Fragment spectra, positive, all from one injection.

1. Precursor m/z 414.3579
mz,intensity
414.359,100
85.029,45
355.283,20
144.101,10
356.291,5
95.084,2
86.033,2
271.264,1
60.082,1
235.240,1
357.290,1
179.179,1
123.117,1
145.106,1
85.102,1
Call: Level 3: CAR 17:0 | C24H47NO4 | [M+H]+. Retention time: 7.6 min.
Fragment ions: 85.029 C4H5O2+; 95.084 C7H11+; 144.101 C7H14NO2+; 355.283 C21H39O4+ (C3H9N lost); 414.359 C24H48NO4+ precursor

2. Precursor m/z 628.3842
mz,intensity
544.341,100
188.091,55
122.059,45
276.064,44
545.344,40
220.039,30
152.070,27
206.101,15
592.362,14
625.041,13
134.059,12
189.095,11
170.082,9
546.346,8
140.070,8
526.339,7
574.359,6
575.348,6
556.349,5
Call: Unknown. Retention time: 7.6 min.

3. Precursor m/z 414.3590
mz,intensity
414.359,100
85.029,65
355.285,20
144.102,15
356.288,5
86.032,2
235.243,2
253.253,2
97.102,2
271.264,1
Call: Lipid: CAR 17:0 (C24H47NO4, [M+H]+). Branching and the place of the chain on the backbone are not determined. Retention time: 7.6 min.
Fragment ions: 85.029 C4H5O2+; 144.102 C7H14NO2+; 355.285 C21H39O4+ (C3H9N lost); 414.359 C24H48NO4+ precursor

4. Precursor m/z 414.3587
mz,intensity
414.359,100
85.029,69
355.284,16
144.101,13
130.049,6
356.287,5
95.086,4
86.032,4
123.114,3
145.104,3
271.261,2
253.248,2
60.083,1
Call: Level 3: CAR 17:0 | C24H47NO4 | [M+H]+. Retention time: 7.6 min.
Fragment ions: 85.029 C4H5O2+; 95.086 C7H11+; 130.049 C5H8NO3+; 144.101 C7H14NO2+; 355.284 C21H39O4+ (C3H9N lost); 414.359 C24H48NO4+ precursor

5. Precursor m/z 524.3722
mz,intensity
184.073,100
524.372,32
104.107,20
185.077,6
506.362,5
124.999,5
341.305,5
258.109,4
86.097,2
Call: [M+H]+ of LPC 18:0, C26H54NO7P (rule-based lipid annotation). The spectrum gives chain length, not branching or attachment site. Retention time: 7.6 min.
Fragment ions: 104.107 C5H14NO+; 124.999 C2H6O4P+; 184.073 C5H15NO4P+; 341.305 C21H41O3+; 506.362 C26H53NO6P+ (H2O lost); 524.372 C26H55NO7P+ precursor

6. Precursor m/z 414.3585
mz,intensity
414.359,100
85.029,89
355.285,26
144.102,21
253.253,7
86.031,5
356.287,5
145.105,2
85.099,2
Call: Fragments are those of a acylcarnitine. Mass fits CAR 17:0, C24H47NO4, as [M+H]+. Retention time: 7.7 min.
Fragment ions: 85.029 C4H5O2+; 144.102 C7H14NO2+; 253.253 C17H33O+; 355.285 C21H39O4+ (C3H9N lost); 414.359 C24H48NO4+ precursor

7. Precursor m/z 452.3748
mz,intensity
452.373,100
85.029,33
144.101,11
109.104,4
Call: Composition C27H50NO4+; not identified further. Class: Fatty Acyls. Estimated probability 0.98. Retention time: 7.7 min.
Fragment ions: 85.029 C4H5O2+; 144.101 C7H14NO2+; 452.373 C27H50NO4+ precursor

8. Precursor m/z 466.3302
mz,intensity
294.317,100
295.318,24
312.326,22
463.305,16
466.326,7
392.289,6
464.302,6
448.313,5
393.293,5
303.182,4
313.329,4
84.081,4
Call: C23H49NO6P+; most likely C23H48NO6P as [M+H]+. No structure assigned. Class: Glycerophospholipids. Estimated probability 0.96. Retention time: 7.7 min.
Fragment ions: 294.317 C20H40N+; 312.326 C20H42NO+; 392.289 C20H43NO4P+ (C3H6O2 lost); 466.326 C23H49NO6P+ precursor
Chance of each structure for C23H48NO6P [M+H]+: CCCCCCCCC=CCCCCCCCCNCCOP(=O)(O)OCC(O)CO (in silico): 0.09; none of these: 0.91

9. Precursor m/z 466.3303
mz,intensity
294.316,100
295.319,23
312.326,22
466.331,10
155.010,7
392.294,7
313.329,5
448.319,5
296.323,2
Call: C23H49NO6P+; most likely C23H48NO6P as [M+H]+. No structure assigned. Class: Glycerophospholipids. Estimated probability 0.98. Retention time: 7.8 min.
Fragment ions: 155.010 C3H8O5P+; 294.316 C20H40N+; 312.326 C20H42NO+; 392.294 C20H43NO4P+ (C3H6O2 lost); 448.319 C23H47NO5P+ (H2O lost); 466.331 C23H49NO6P+ precursor
Chance of each structure for C23H48NO6P [M+H]+: CCCCCCCCC=CCCCCCCCCNCCOP(=O)(O)OCC(O)CO (in silico): 0.09; none of these: 0.91

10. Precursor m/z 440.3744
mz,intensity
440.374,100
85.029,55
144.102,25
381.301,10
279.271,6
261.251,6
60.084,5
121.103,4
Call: Level 3: CAR 19:1 | C26H49NO4 | [M+H]+. Retention time: 7.8 min.
Fragment ions: 85.029 C4H5O2+; 144.102 C7H14NO2+; 381.301 C23H41O4+ (C3H9N lost); 440.374 C26H50NO4+ precursor

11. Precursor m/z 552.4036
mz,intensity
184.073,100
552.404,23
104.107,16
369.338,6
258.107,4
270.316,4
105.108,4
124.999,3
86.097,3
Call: LPC 20:0, C28H58NO7P, [M+H]+; lysophosphatidylcholine by its class-specific fragments. Retention time: 7.8 min.
Fragment ions: 104.107 C5H14NO+; 184.073 C5H15NO4P+; 552.404 C28H59NO7P+ precursor

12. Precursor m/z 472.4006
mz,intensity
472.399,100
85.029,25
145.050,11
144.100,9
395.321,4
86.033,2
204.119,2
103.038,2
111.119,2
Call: Composition C27H54NO5+; not identified further. This ion alone may not settle the call. Estimated probability 0.93. Retention time: 7.9 min.
Fragment ions: 85.029 C4H5O2+; 145.050 C6H9O4+; 472.399 C27H54NO5+ precursor

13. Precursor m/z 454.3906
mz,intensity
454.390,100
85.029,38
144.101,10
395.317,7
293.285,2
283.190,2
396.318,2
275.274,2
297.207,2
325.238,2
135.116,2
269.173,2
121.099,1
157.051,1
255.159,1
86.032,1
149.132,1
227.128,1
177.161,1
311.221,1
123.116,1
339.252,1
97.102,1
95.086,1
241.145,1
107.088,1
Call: Lipid: CAR 20:1 (C27H51NO4, [M+H]+). Retention time: 8.1 min.
Fragment ions: 85.029 C4H5O2+; 135.116 C10H15+; 144.101 C7H14NO2+; 275.274 C20H35+; 283.190 C16H27O4+; 293.285 C20H37O+; 297.207 C17H29O4+; 325.238 C19H33O4+; 395.317 C24H43O4+ (C3H9N lost); 454.390 C27H52NO4+ precursor

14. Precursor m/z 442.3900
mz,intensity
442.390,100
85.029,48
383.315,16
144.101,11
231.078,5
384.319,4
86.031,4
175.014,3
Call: [M+H]+ of CAR 19:0, C26H51NO4 (rule-based lipid annotation). Retention time: 8.2 min.
Fragment ions: 85.029 C4H5O2+; 144.101 C7H14NO2+; 383.315 C23H43O4+ (C3H9N lost); 442.390 C26H52NO4+ precursor

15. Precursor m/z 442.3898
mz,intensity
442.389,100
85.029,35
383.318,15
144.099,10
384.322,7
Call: Composition C26H52NO4+; not identified further. Class: Fatty Acyls. Estimated probability 1.00. Retention time: 8.3 min.
Fragment ions: 85.029 C4H5O2+; 442.389 C26H52NO4+ precursor

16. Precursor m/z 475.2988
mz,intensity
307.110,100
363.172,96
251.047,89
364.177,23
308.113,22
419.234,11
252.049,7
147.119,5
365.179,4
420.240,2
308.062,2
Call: C28H44O4P+; most likely C28H43O4P as [M+H]+. No structure assigned. Class: Organic phosphoric acids and derivatives. Estimated probability 0.90. Retention time: 8.3 min.
Fragment ions: 251.047 C12H12O4P+; 307.110 C16H20O4P+; 363.172 C20H28O4P+; 419.234 C24H36O4P+ (C4H8 lost)
Chance of each structure for C28H43O4P [M+H]+: bis(2,4-ditert-butylphenyl) hydrogen phosphate, CC(C)(C)c1ccc(OP(=O)(O)Oc2ccc(C(C)(C)C)cc2C(C)(C)C)c(C(C)(C)C)c1: 0.30; bis(2,6-ditert-butylphenyl) hydrogen phosphate, CC(C)(C)c1cccc(C(C)(C)C)c1OP(=O)(O)Oc1c(C(C)(C)C)cccc1C(C)(C)C: 0.07; CC(C)(C)CC(C)(C)c1ccc(OP(=O)(O)Oc2ccc(C(C)(C)CC(C)(C)C)cc2)cc1: 0.04; bis(3,5-ditert-butylphenyl) hydrogen phosphate, CC(C)(C)c1cc(OP(=O)(O)Oc2cc(C(C)(C)C)cc(C(C)(C)C)c2)cc(C(C)(C)C)c1: 0.03; none of these: 0.56

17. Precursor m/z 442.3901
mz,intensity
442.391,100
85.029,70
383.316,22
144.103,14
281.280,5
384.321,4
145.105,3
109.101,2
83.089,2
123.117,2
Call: CAR 19:0, C26H51NO4, [M+H]+; acylcarnitine by its class-specific fragments. Retention time: 8.4 min.
Fragment ions: 85.029 C4H5O2+; 144.103 C7H14NO2+; 383.316 C23H43O4+ (C3H9N lost); 442.391 C26H52NO4+ precursor

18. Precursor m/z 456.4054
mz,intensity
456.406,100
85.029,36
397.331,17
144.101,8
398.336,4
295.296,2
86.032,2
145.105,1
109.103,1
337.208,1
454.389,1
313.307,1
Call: Level 3: CAR 20:0 | C27H53NO4 | [M+H]+. Retention time: 8.6 min.
Fragment ions: 85.029 C4H5O2+; 144.101 C7H14NO2+; 397.331 C24H45O4+ (C3H9N lost); 456.406 C27H54NO4+ precursor

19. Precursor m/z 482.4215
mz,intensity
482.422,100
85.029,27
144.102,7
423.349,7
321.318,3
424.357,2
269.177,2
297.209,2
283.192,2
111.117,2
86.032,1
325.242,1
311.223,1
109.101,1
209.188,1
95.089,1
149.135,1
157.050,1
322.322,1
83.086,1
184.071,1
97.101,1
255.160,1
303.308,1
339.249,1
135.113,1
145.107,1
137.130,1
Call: Lipid: CAR 22:1 (C29H55NO4, [M+H]+). Retention time: 8.7 min.
Fragment ions: 85.029 C4H5O2+; 109.101 C8H13+; 111.117 C8H15+; 144.102 C7H14NO2+; 209.188 C14H25O+; 283.192 C16H27O4+; 311.223 C18H31O4+; 423.349 C26H47O4+ (C3H9N lost); 482.422 C29H56NO4+ precursor

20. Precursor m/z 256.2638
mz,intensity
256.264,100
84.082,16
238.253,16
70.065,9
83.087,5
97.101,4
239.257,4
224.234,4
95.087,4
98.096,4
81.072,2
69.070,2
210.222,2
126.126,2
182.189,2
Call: C16H34NO+; most likely C16H33NO as [M+H]+. No structure assigned. Estimated probability 0.98. Retention time: 9.2 min.
Fragment ions: 69.070 C5H9+; 70.065 C4H8N+; 84.082 C5H10N+; 97.101 C7H13+; 98.096 C6H12N+; 126.126 C8H16N+; 182.189 C12H24N+ (C4H10O lost); 210.222 C14H28N+ (C2H6O lost); 238.253 C16H32N+ (H2O lost); 256.264 C16H34NO+ precursor

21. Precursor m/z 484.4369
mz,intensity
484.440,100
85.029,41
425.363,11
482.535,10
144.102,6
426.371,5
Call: Lipid: CAR 22:0 (C29H57NO4, [M+H]+). Retention time: 9.3 min.
Fragment ions: 85.029 C4H5O2+; 144.102 C7H14NO2+; 425.363 C26H49O4+ (C3H9N lost); 484.440 C29H58NO4+ precursor

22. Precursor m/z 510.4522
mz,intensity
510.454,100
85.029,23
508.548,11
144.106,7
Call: Composition C31H60NO4+; not identified further. Class: Fatty Acyls. Estimated probability 0.96. Retention time: 9.5 min.
Fragment ions: 85.029 C4H5O2+; 510.454 C31H60NO4+ precursor

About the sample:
Source given for the study: food metagenome
Acquired on: maXis
Extract: ethanol-water (19:1)
Material: Beef_steaks_and_meat_raw
Setting: solid material, frozen
Method: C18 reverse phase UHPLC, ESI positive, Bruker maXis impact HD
Title: GFOP - Food - Beverage - Data set 1
Tags: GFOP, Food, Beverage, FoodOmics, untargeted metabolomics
